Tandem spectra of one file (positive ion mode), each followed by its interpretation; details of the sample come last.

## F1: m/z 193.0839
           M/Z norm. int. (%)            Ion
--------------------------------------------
       89.0382            4.6 C7H5+ loss of C4H8O3
      105.0703            6.2 C8H9+ loss of C3H4O3
      115.0545            7.6 C9H7+ loss of C2H6O3
      133.0667           32.4
      147.0407            3.8
      151.9897            4.7
      155.1925            6.3
      161.0594          100.0 C10H9O2+ loss of CH4O
      193.0844           65.0    precursor
Annotation: The ion is C11H13O3+. Class: Phenols. (p = 1.00). Observed at 1.9 min.

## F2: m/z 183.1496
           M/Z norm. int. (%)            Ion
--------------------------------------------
       72.0810           39.9 C4H10N+ loss of C6H9NO
      156.1384          100.0 C9H18NO+ loss of HCN
      183.1492           66.1    precursor
Annotation: Likely formula C10H18N2O ([M+H]+, ion C10H19N2O+). (p = 0.99). Observed at 3.1 min.

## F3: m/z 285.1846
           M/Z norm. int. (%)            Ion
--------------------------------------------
      157.0955            8.5
      169.0975           14.1
      173.0623            6.9
      181.1013            6.8 C14H13+ loss of C5H12O2
      189.1275           13.5 C13H17O+ loss of C6H8O
      191.1049            7.3 C12H15O2+ loss of C7H10
      197.0914           17.3
      197.1205           10.7
      199.0764            6.7 C13H11O2+ loss of C6H14
      200.0847            6.7
      202.0975            8.4
      203.1077            5.8 C13H15O2+ loss of C6H10
      209.0923            6.4
      215.1078           48.9 C14H15O2+ loss of C5H10
      225.1280           22.5 C16H17O+ loss of C3H8O
      226.0975            6.4
      229.1297            6.8
      242.1282            5.8
      243.1362           23.0 C16H19O2+ loss of C3H6
      245.2688            7.1
      267.1747           30.9 C19H23O+ loss of H2O
      285.1820          100.0    precursor
Annotation: The ion is C19H25O2+. Possibly formed in the source. (p = 0.99). Observed at 5.4 min.

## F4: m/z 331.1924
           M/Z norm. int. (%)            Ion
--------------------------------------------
      165.0903            2.8 C10H13O2+ loss of C10H14O2
      173.0598            3.8 C11H9O2+ loss of C9H18O2
      191.1060            9.5 C12H15O2+ loss of C8H12O2
      197.0952            6.9 C14H13O+ loss of C6H14O3
      200.0836            3.4
      203.1057            3.9 C13H15O2+ loss of C7H12O2
      205.1214            4.5 C13H17O2+ loss of C7H10O2
      215.1057           23.2 C14H15O2+ loss of C6H12O2
      217.1217            2.8 C14H17O2+ loss of C6H10O2
      225.1264            8.8 C16H17O+ loss of C4H10O3
      229.1207            4.8 C15H17O2+ loss of C5H10O2
      243.1370           14.2 C16H19O2+ loss of C4H8O2
      245.1561            4.1
      257.1864            2.3
      267.1748           20.9 C19H23O+ loss of CH2O2 + H2O
      271.1663            2.4
      285.1844          100.0 C19H25O2+ loss of CH2O2
      285.2277            2.4
      289.1437            6.5 C17H21O4+ loss of C3H6
      303.1952           16.8 C19H27O3+ loss of CO
      313.1786            4.8 C20H25O3+ loss of H2O
      331.1908           93.3    precursor
Annotation: Neutral formula C20H26O4 ([M+H]+); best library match carnosol, SMILES CC(C)c1cc2c(c(O)c1O)C13CCCC(C)(C)C1CC2OC3=O. Belongs to Lipids and lipid-like molecules / Prenol lipids. Observed at 5.5 min.

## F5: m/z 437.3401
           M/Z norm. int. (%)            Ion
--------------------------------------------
      105.0846            7.0
      131.0894            8.9
      135.1145           17.4
      145.1018           11.7      C11H13+
      165.0908            7.5    C10H13O2+
      175.1528            9.6
      177.0867           10.8
      177.1650           20.9      C13H21+
      187.1489            8.9      C14H19+
      189.1631           29.7      C14H21+
      191.1798           61.9      C14H23+
      201.1640           97.4      C15H21+
      203.1756           34.3
      209.1497            8.5
      247.1650           48.7
      275.2030            8.7
      301.2206            8.7
      321.2617            6.8
      349.2767            8.2
      391.3329            9.6 C29H43+ loss of CH2O2
      391.3683            7.1
      437.3429          100.0    precursor
Annotation: The ion is C30H45O2+. Class: Prenol lipids. (p = 0.98). Observed at 5.6 min.

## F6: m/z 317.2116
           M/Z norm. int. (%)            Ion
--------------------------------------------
       95.0859            5.1       C7H11+
      163.0758            4.5 C10H11O2+ loss of C10H18O
      173.0583            6.1 C11H9O2+ loss of C9H20O
      175.0747            6.7 C11H11O2+ loss of C9H18O
      191.1061           24.1 C12H15O2+ loss of C8H14O
      197.0957           10.1
      200.0827            6.0
      201.0898            5.8 C13H13O2+ loss of C7H16O
      203.1055           11.1 C13H15O2+ loss of C7H14O
      205.1208           22.8 C13H17O2+ loss of C7H12O
      215.1056           68.8 C14H15O2+ loss of C6H14O
      217.1230           22.0 C14H17O2+ loss of C6H12O
      221.1194            7.2
      225.1270            6.5
      229.1224           11.4 C15H17O2+ loss of C5H12O
      239.1433           10.1 C17H19O+ loss of C3H10O2
      243.1393           26.8 C16H19O2+ loss of C4H10O
      257.1532           15.8 C17H21O2+ loss of C3H8O
      281.1895           24.3 C20H25O+ loss of 2 H2O
      287.1999           28.8 C19H27O2+ loss of CH2O
      299.1997           72.8 C20H27O2+ loss of H2O
      317.2104          100.0    precursor
Annotation: The ion is C20H29O3+. Class: Prenol lipids. (p = 1.00). Observed at 5.8 min.

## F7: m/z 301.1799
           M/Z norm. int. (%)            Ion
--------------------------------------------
       95.0851            2.7       C7H11+
      119.0498            3.1 C8H7O+ loss of C11H18O2
      163.0748            1.9 C10H11O2+ loss of C9H14O
      173.0595            2.4 C11H9O2+ loss of C8H16O
      189.0564            5.6
      189.1270           14.6 C13H17O+ loss of C6H8O2
      191.1051            5.5 C12H15O2+ loss of C7H10O
      199.0706            4.7
      203.0737            1.9
      205.0851           12.9 C12H13O3+ loss of C7H12
      207.1006            4.5 C12H15O3+ loss of C7H10
      213.0919            2.5 C14H13O2+ loss of C5H12O
      219.1008           23.7 C13H15O3+ loss of C6H10
      231.1003           14.3 C14H15O3+ loss of C5H10
      241.1213            4.0 C16H17O2+ loss of C3H8O
      245.1179            8.7 C15H17O3+ loss of C4H8
      255.1746            3.7 C18H23O+ loss of CH2O2
      258.1163            1.9
      259.1338            6.5 C16H19O3+ loss of C3H6
      273.1794            2.1
      283.1763            7.6
      301.1800          100.0    precursor
Annotation: The ion is C19H25O3+. (p = 0.96). Observed at 5.8 min.
Ranked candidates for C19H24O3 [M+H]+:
  CC(C)C1=C(O)C2=C(C(=O)C1=O)C1CCCC(C)(C)C1C=C2 (0.06)
  CC(C)C1=C(O)C2=C(C(=O)C1=O)C1(C)CCCC(C)(C)C1=C2 (0.04)
  none of these (0.90)

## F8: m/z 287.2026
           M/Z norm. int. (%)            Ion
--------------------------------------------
      149.0599           18.0 C9H9O2+ loss of C10H18
      157.0633            3.4
      161.0588            3.7 C10H9O2+ loss of C9H18
      163.0749           22.3 C10H11O2+ loss of C9H16
      165.0899            7.5 C10H13O2+ loss of C9H14
      171.0793            3.6 C12H11O+ loss of C7H16O
      175.0742           22.7 C11H11O2+ loss of C8H16
      179.1094            2.9
      185.0956            3.2
      189.0902            5.6 C12H13O2+ loss of C7H14
      191.1064           85.7 C12H15O2+ loss of C7H12
      202.0985            2.8
      203.1064            9.1 C13H15O2+ loss of C6H12
      205.1223           74.8 C13H17O2+ loss of C6H10
      214.1339            4.0
      217.1217           60.3 C14H17O2+ loss of C5H10
      227.1404            5.5
      231.1373           10.2 C15H19O2+ loss of C4H8
      243.1381            3.7 C16H19O2+ loss of C3H8
      245.1539           58.1 C16H21O2+ loss of C3H6
      269.1883            4.7 C19H25O+ loss of H2O
      287.2007          100.0    precursor
Annotation: The ion is C19H27O2+. Class: Prenol lipids. Possibly formed in the source. (p = 0.99). Observed at 5.9 min.

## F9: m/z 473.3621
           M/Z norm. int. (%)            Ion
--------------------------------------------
      105.0724           18.6
      109.1002           20.7       C8H13+
      149.1382           12.8
      163.1527           16.9
      187.1516           21.4
      189.1286           17.9     C13H17O+
      189.1832           21.4    C11H25O2+
      191.1842           32.4
      203.1798           54.5      C15H23+
      205.1612           23.4
      207.1735           12.8     C14H23O+
      229.1597           21.7     C16H21O+
      245.1878           20.3     C17H25O+
      269.2206           14.5
      271.1649           16.9
      293.2113           12.8 C18H29O3+ loss of C12H20O
      339.2259           17.2
      409.3480           63.1 C29H45O+ loss of CH2O2 + H2O
      427.3679           23.4
      455.3524           27.6 C30H47O3+ loss of H2O
      471.8285           16.9
      473.3631          100.0    precursor
Annotation: The ion is C30H49O4+. (p = 1.00). Observed at 6.0 min.
Ranked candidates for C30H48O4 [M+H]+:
  Maslinic acid, CC1(C)CCC2(C(=O)O)CCC3(C)C(=CCC4C5(C)CC(O)C(O)C(C)(C)C5CCC43C)C2C1 (0.14)
  Echinocystic acid, CC1(C)CCC2(C(=O)O)C(O)CC3(C)C(=CCC4C5(C)CCC(O)C(C)(C)C5CCC43C)C2C1 (0.09)
  Corosolic acid, CC1CCC2(C(=O)O)CCC3(C)C(=CCC4C5(C)CC(O)C(O)C(C)(C)C5CCC43C)C2C1C (0.05)
  none of these (0.72)

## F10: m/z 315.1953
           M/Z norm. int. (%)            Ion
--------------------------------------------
       95.0852           10.9       C7H11+
      183.0795           12.5 C13H11O+ loss of C7H16O2
      191.1056           53.4 C12H15O2+ loss of C8H12O
      199.1147           10.5
      203.1039           13.1
      205.1223           26.0 C13H17O2+ loss of C7H10O
      211.1121            9.9 C15H15O+ loss of C5H12O2
      215.1062           34.6 C14H15O2+ loss of C6H12O
      217.1223           19.7 C14H17O2+ loss of C6H10O
      219.1008           10.7 C13H15O3+ loss of C7H12
      223.1132           18.1
      231.1031           50.6 C14H15O3+ loss of C6H12
      233.1137           11.2
      237.1222           14.0
      241.1202           26.0 C16H17O2+ loss of C4H10O
      254.1263           18.8
      255.1343           12.0
      257.1501           13.0
      279.1733           11.4 C20H23O+ loss of 2 H2O
      287.1982           40.0 C19H27O2+ loss of CO
      297.1852          100.0 C20H25O2+ loss of H2O
      315.1962           87.5    precursor
Annotation: The ion is C20H27O3+. (p = 1.00). Observed at 6.0 min.

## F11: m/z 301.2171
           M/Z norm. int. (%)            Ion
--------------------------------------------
       97.1006            5.4       C7H13+
      163.0737            6.3
      175.0745            1.7
      177.0916            4.0 C11H13O2+ loss of C9H16
      179.1059            2.1
      185.0963            2.8
      191.1071           30.0 C12H15O2+ loss of C8H14
      193.1243            2.3
      201.0901            3.7 C13H13O2+ loss of C7H16
      202.0978            1.9
      203.1068            4.6 C13H15O2+ loss of C7H14
      205.1223           84.0 C13H17O2+ loss of C7H12
      216.1102            1.7
      217.1236            4.9 C14H17O2+ loss of C6H12
      219.1375           69.6 C14H19O2+ loss of C6H10
      231.1375           40.2 C15H19O2+ loss of C5H10
      244.1455            1.7
      245.1533            7.4 C16H21O2+ loss of C4H8
      259.1710            6.1 C17H23O2+ loss of C3H6
      269.1917            3.4 C19H25O+ loss of CH4O
      301.2157          100.0    precursor
Annotation: The ion is C20H29O2+. (p = 1.00). Observed at 6.2 min.
Ranked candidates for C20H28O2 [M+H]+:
  C=C(C)c1cc2c(c(OC)c1O)C1(C)CCCC(C)(C)C1C2 (0.09)
  COc1c(C(C)C)cc2c(c1O)C1=C(CC2)C(C)(C)CCC1 (in silico) (0.03)
  none of these (0.88)

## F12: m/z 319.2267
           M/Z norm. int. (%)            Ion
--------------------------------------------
       97.1010           24.5       C7H13+
      123.0438            3.8
      123.1189            2.9
      149.0584            8.0 C9H9O2+ loss of C11H22O
      163.0751           11.6 C10H11O2+ loss of C10H20O
      165.0903           67.3 C10H13O2+ loss of C10H18O
      167.1407            6.6
      177.0929            8.3
      179.1093            8.3
      189.0971            3.2
      191.1067          100.0 C12H15O2+ loss of C8H16O
      203.1008            4.6
      205.1209           48.1 C13H17O2+ loss of C7H14O
      217.1222           25.8 C14H17O2+ loss of C6H14O
      219.1411           23.0
      231.1304            5.1
      241.1563            4.0 C17H21O+ loss of C3H10O2
      245.1544           28.1 C16H21O2+ loss of C4H10O
      259.1672           15.4 C17H23O2+ loss of C3H8O
      283.2052            3.6
      301.2164           91.1 C20H29O2+ loss of H2O
      319.2249           16.7    precursor
Annotation: The ion is C20H31O3+. Class: Prenol lipids. (p = 1.00). Observed at 6.5 min.

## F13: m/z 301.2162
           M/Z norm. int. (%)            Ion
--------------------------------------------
       97.1021           15.4       C7H13+
      149.0579            8.9
      159.0802            2.3
      163.0832            2.8
      165.0851            2.6
      177.0921            8.0 C11H13O2+ loss of C9H16
      179.1040            2.6
      185.0920            3.2
      191.1067          100.0 C12H15O2+ loss of C8H14
      203.1059            5.4 C13H15O2+ loss of C7H14
      205.1206           36.0 C13H17O2+ loss of C7H12
      217.1216           10.5 C14H17O2+ loss of C6H12
      219.1372           18.9 C14H19O2+ loss of C6H10
      231.1372            2.9
      245.1534            4.7 C16H21O2+ loss of C4H8
      259.1732            4.1
      301.2148           52.9    precursor
Annotation: The ion is C20H29O2+. Class: Prenol lipids. (p = 1.00). Observed at 6.5 min.
Ranked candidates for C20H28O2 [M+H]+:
  Sugiol, CC(C)c1cc2c(cc1O)C1(C)CCCC(C)(C)C1CC2=O (0.08)
  CC(C)C1=CC2=C(C(=O)C1=O)C1(C)CCCC(C)(C)C1CC2 (0.04)
  none of these (0.88)

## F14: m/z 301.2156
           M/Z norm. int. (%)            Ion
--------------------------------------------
       95.0832           15.4
       97.1007           12.3       C7H13+
      149.0592           12.0 C9H9O2+ loss of C11H20
      149.0954            8.9 C10H13O+ loss of C10H16O
      159.0802            4.8 C11H11O+ loss of C9H18O
      163.0763           13.4 C10H11O2+ loss of C10H18
      174.0974            4.9
      177.0940            8.2
      185.0955           21.1 C13H13O+ loss of C7H16O
      191.1067           94.8 C12H15O2+ loss of C8H14
      199.1072            5.3
      201.1417            6.4
      205.1250           43.4
      217.1209           13.1 C14H17O2+ loss of C6H12
      219.1378           36.9 C14H19O2+ loss of C6H10
      227.1433           12.3 C16H19O+ loss of C4H10O
      231.1420            5.2
      241.1566           18.5 C17H21O+ loss of C3H8O
      259.1666           34.4
      273.2188            5.7 C19H29O+ loss of CO
      283.2071           16.7 C20H27O+ loss of H2O
      301.2151          100.0    precursor
Annotation: The ion is C20H29O2+. Class: Prenol lipids. (p = 1.00). Observed at 6.6 min.
Ranked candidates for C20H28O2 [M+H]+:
  Sugiol, CC(C)c1cc2c(cc1O)C1(C)CCCC(C)(C)C1CC2=O (0.08)
  CC(C)C1=CC2=C(C(=O)C1=O)C1(C)CCCC(C)(C)C1CC2 (0.04)
  none of these (0.88)

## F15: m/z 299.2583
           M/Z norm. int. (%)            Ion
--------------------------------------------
       81.0725            6.8
      121.1018           20.8 C9H13+ loss of C9H22O3
      141.1257           15.9
      149.1360            7.8
      167.1459           16.6
      179.1776           19.2 C13H23+ loss of C5H12O3
      229.1268           13.3
      263.2361           46.1 C18H31O+ loss of 2 H2O
      281.2449           21.8 C18H33O2+ loss of H2O
      299.2594          100.0    precursor
Annotation: Likely formula C18H34O3 ([M+H]+, ion C18H35O3+). (p = 0.95). Observed at 6.6 min.

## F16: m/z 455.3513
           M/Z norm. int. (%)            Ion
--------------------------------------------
      121.0996           14.4       C9H13+
      145.1020           15.9      C11H13+
      173.1435           17.2
      175.1466           25.4      C13H19+
      187.1480           24.4      C14H19+
      191.1078           14.9    C12H15O2+
      191.1798           49.2      C14H23+
      201.1645          100.0      C15H21+
      205.1984           12.3
      213.1640           25.6      C16H21+
      217.1944           34.6      C16H25+
      219.1717           13.8
      221.1687           18.5
      229.0998           14.9
      243.2092           17.4      C18H27+
      247.1718           36.7
      261.1826           13.3 C17H25O2+ loss of C13H22O
      283.2389           11.5
      437.3442           24.9 C30H45O2+ loss of H2O
      437.3553           33.3
      437.3918           25.9
      455.3519           41.0    precursor
Annotation: The ion is C30H47O3+. Class: Prenol lipids. (p = 0.98). Observed at 6.7 min.
Ranked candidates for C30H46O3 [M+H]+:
  Abruslactone A, CC12CC(OC1=O)C1(C)CCC3(C)C(=CCC4C5(C)CCC(O)C(C)(C)C5CCC43C)C1C2 (0.25)
  3-Hydroxy-11-ursen-28,13-olide, CC1CCC23CCC4(C)C5(C)CCC6C(C)(C)C(O)CCC6(C)C5C=CC4(OC2=O)C3C1C (0.10)
  3alpha-hydroxyolean-11-en-28,13beta-olide, CC1(C)CCC23CCC4(C)C5(C)CCC6C(C)(C)C(O)CCC6(C)C5C=CC4(OC2=O)C3C1 (0.08)
  Randialic acid B, CC1=C2C3=CCC4C5(C)CCC(O)C(C)(C)C5CCC4(C)C3(C)CCC2(C(=O)O)CCC1C (0.07)
  CC1(C)CCC23CCC4(C)C(=CCC5C6(C)CCC(O)C(C)(C)C6CCC54C)C2C1OC3=O (0.05)
  none of these (0.45)

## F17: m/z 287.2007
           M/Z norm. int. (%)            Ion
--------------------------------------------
      131.0513            2.5
      149.0580            6.7
      163.0754            5.5 C10H11O2+ loss of C9H16
      165.0730            3.5
      165.0913            3.5
      179.1111            3.5
      189.0844            2.8
      190.0928            2.1
      191.1067           85.1 C12H15O2+ loss of C7H12
      202.0975            2.4
      205.1229          100.0 C13H17O2+ loss of C6H10
      214.1416            2.2
      217.1209           62.2 C14H17O2+ loss of C5H10
      231.1365            8.1 C15H19O2+ loss of C4H8
      245.1519           18.6 C16H21O2+ loss of C3H6
      269.1919            2.1
      287.1990           92.0    precursor
Annotation: The ion is C19H27O2+. Class: Prenol lipids. (p = 0.99). Observed at 6.7 min.

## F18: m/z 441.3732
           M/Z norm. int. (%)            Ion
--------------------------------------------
       95.0866            4.5       C7H11+
      107.0920            4.7
      109.0990            4.7
      119.0855            4.9       C9H11+
      121.1007            4.1       C9H13+
      125.0944            3.4
      133.1025            9.6
      135.1204            8.7
      147.1156            3.2      C11H15+
      149.1320            8.2      C11H17+
      189.1630            4.7      C14H21+
      191.1787           25.9      C14H23+
      201.1629            4.7      C15H21+
      205.2021            5.2
      207.1765            3.2
      219.1708            8.3
      233.1903           13.5     C16H25O+
      313.2544            3.5 C22H33O+ loss of C8H16O
      395.3684            3.1 C29H47+ loss of CH2O2
      405.3507            4.2 C30H45+ loss of 2 H2O
      423.3602           35.4 C30H47O+ loss of H2O
      441.3713          100.0    precursor
Annotation: The ion is C30H49O2+. (p = 1.00). Observed at 6.8 min.

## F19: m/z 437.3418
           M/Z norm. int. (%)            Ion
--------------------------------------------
      106.0672            6.4
      107.0876            8.7
      119.0864            9.3       C9H11+
      121.1029            7.1
      133.0979            9.1
      135.1180           10.4      C10H15+
      163.1479           11.0      C12H19+
      175.1491           11.4      C13H19+
      189.1621           11.2      C14H21+
      191.1805           27.9      C14H23+
      199.1484            8.2      C15H19+
      201.1644           49.3      C15H21+
      203.1767           25.5
      217.1923            6.2
      219.1374            8.6    C14H19O2+
      219.1489            6.0
      219.1732            7.9     C15H23O+
      227.1762            6.1
      229.1859            8.3
      247.1687           21.7 C16H23O2+ loss of C14H22
      259.1668            8.2 C17H23O2+ loss of C13H22
      437.3414          100.0    precursor
Annotation: The ion is C30H45O2+. Class: Prenol lipids. (p = 1.00). Observed at 6.8 min.

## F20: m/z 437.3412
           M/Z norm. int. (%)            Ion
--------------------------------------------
       95.0878            5.2
      109.1012            4.7       C8H13+
      135.1155           10.0      C10H15+
      137.1322            4.7      C10H17+
      145.1003            5.0      C11H13+
      147.1191            5.1
      161.1288            4.8
      171.1207            4.4
      175.1484            6.3      C13H19+
      191.1797           26.5      C14H23+
      197.1330            8.2      C15H17+
      197.1378            6.1
      201.1624           18.6      C15H21+
      203.1797           16.2      C15H23+
      205.1945            9.3      C15H25+
      231.2079            6.1
      245.1537            8.5 C16H21O2+ loss of C14H24
      247.1692           15.3 C16H23O2+ loss of C14H22
      273.1812            5.6
      299.1973            4.6
      391.3262            5.8
      437.3419          100.0    precursor
Annotation: The ion is C30H45O2+. Class: Prenol lipids. (p = 0.98). Observed at 6.8 min.

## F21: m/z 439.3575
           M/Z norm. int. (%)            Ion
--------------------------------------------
      109.1011           27.5       C8H13+
      121.0689            5.4
      121.1004            6.1       C9H13+
      123.1139            4.2
      163.1477            5.4      C12H19+
      175.1547            6.2
      177.1635            6.0      C13H21+
      179.1749            5.0
      189.1645           11.4      C14H21+
      191.1077            5.3    C12H15O2+
      191.1799           33.8      C14H23+
      203.1821           24.2
      205.1928            9.3
      231.1743            8.0     C16H23O+
      233.1461            8.8
      235.1702            9.0    C15H23O2+
      249.1841           13.1 C16H25O2+ loss of C14H22
      275.2032            6.0
      327.1968            5.6
      355.2657            5.7 C24H35O2+ loss of C6H12
      393.3451           16.2
      439.3586          100.0    precursor
Annotation: The ion is C30H47O2+. Class: Prenol lipids. (p = 0.99). Observed at 6.9 min.

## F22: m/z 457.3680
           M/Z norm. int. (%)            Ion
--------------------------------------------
       95.0861           10.0       C7H11+
      109.0993            4.9
      149.1298            8.0
      163.1472           16.2      C12H19+
      175.1502            4.1
      177.1663           10.3
      188.1502            4.1
      189.1611           20.5
      191.1782           13.4      C14H23+
      203.1793           10.7      C15H23+
      217.1951            3.7
      221.1934            3.7
      231.2071           18.7
      297.2594           15.2 C22H33+ loss of C8H16O3
      315.2624            5.4
      411.3586          100.0 C29H47O+ loss of CH2O2
      411.4009            3.9
      412.3683            5.1
      439.3581           23.0 C30H47O2+ loss of H2O
      439.4077            3.5
      440.3573            5.2
      457.3709           16.2    precursor
Annotation: Likely formula C30H48O3 ([M+H]+, ion C30H49O3+). Class: Prenol lipids. (p = 0.91). Observed at 7.1 min.
Ranked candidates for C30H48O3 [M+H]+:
  Oleanolic acid, CC1(C)CCC2(C(=O)O)CCC3(C)C(=CCC4C5(C)CCC(O)C(C)(C)C5CCC43C)C2C1 (0.30)
  Ursolic acid, CC1CCC2(C(=O)O)CCC3(C)C(=CCC4C5(C)CCC(O)C(C)(C)C5CCC43C)C2C1C (0.15)
  CC(C)=C1CCC2(C(=O)O)CCC3(C)C(CCC4C5(C)CCC(O)C(C)(C)C5CCC43C)C12 (0.08)
  28-oxoallobetulin, CC1(C)CCC23CCC4(C)C(CCC5C6(C)CCC(O)C(C)(C)C6CCC54C)C2C1OC3=O (0.04)
  Maprounic acid, CC1(C)CCC2(C(=O)O)CC=C3C(C)(CCC4C3(C)CCC3C(C)(C)C(O)CCC43C)C2C1 (0.03)
  none of these (0.40)

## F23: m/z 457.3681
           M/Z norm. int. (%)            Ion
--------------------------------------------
       95.0889            7.5
      109.0982            2.8
      121.1018            3.7
      147.1180            4.6      C11H15+
      151.1448            5.4
      161.1339            4.8
      177.1648            3.1
      189.1657            7.1
      189.1729            5.5
      191.1797           10.7      C14H23+
      203.1785           11.8      C15H23+
      215.1785            3.2
      221.1880            6.3     C15H25O+
      247.1717            3.0
      249.1917            3.5
      298.2575            3.3
      315.2613            2.8
      341.2856            3.8
      411.3607          100.0 C29H47O+ loss of CH2O2
      412.3629            8.4
      439.3592           23.1 C30H47O2+ loss of H2O
      457.3615           25.8
Annotation: Likely formula C30H48O3 ([M+H]+, ion C30H49O3+). Class: Prenol lipids. (p = 0.93). Observed at 7.1 min.
Ranked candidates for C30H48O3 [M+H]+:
  Ursolic acid, CC1CCC2(C(=O)O)CCC3(C)C(=CCC4C5(C)CCC(O)C(C)(C)C5CCC43C)C2C1C (0.14)
  CC(C)C1CCC2(C(=O)O)CCC3(C)C(CCC4C5(C)CCC(=O)C(C)(C)C5CCC43C)C12 (0.11)
  Oleanolic acid, CC1(C)CCC2(C(=O)O)CCC3(C)C(=CCC4C5(C)CCC(O)C(C)(C)C5CCC43C)C2C1 (0.08)
  Bacosine, C=C(C)C1CCC2(C)CCC3(C(=O)O)C(CCC4C5(C)CCC(O)C(C)(C)C5CCC43C)C12 (0.04)
  28-oxoallobetulin, CC1(C)CCC23CCC4(C)C(CCC5C6(C)CCC(O)C(C)(C)C6CCC54C)C2C1OC3=O (0.04)
  none of these (0.59)

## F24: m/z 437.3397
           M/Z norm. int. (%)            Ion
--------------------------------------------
       93.0708            7.9        C7H9+
      107.0839            8.6
      109.1027           14.2
      121.1005           13.0       C9H13+
      133.0974            6.7
      135.1153           17.0      C10H15+
      147.1134           18.8
      163.1478           15.8      C12H19+
      175.1460           20.2
      177.1629           31.9      C13H21+
      177.1948            7.8
      187.1425            9.8
      189.1650           56.0      C14H21+
      201.1558            9.9
      203.1781           52.8      C15H23+
      211.1421           12.2
      215.1753           12.0
      299.1974            8.7
      327.2430            8.5
      341.2505           15.5
      391.3374           10.3 C29H43+ loss of CH2O2
      437.3406          100.0    precursor
Annotation: The ion is C30H45O2+. Class: Prenol lipids. (p = 0.96). Observed at 7.3 min.

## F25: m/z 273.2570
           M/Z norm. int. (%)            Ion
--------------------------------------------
       81.0684            7.6 C6H9+ loss of C14H24
       83.0843            5.2 C6H11+ loss of C14H22
       95.0851           12.7 C7H11+ loss of C13H22
      107.0896           12.3
      109.1012           23.2 C8H13+ loss of C12H20
      111.1176            6.0 C8H15+ loss of C12H18
      121.1007           22.8 C9H13+ loss of C11H20
      123.1158           21.8 C9H15+ loss of C11H18
      135.1147           12.8
      137.1349            6.7
      147.1206            6.4
      149.1270           12.1
      151.1467           10.9 C11H19+ loss of C9H14
      161.1405            5.8
      163.1475           22.5 C12H19+ loss of C8H14
      177.1626           28.6 C13H21+ loss of C7H12
      189.1671            4.4
      191.1739           14.2
      203.1079            6.2
      203.1775           17.4 C15H23+ loss of C5H10
      217.1937           17.6 C16H25+ loss of C4H8
      273.2558          100.0    precursor
Annotation: The ion is C20H33+. (p = 1.00). Observed at 7.4 min.

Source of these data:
Organism: Rosmarinus officinalis
MS platform: Maxis II qTOF
Study design: 3D molecular cartography of a rosemary plant, mapping metabolite distribution across plant zones and organs (leaf, stem, flower). Samples were taken from numbered zones of one plant, with solvent blanks included.
Sample metadata: method: Maxis II qTOF; material: leaf; setting: plant zone 2
Data set: Rosmarinus officinalis - Rosemary plant - 3D molecular cartography
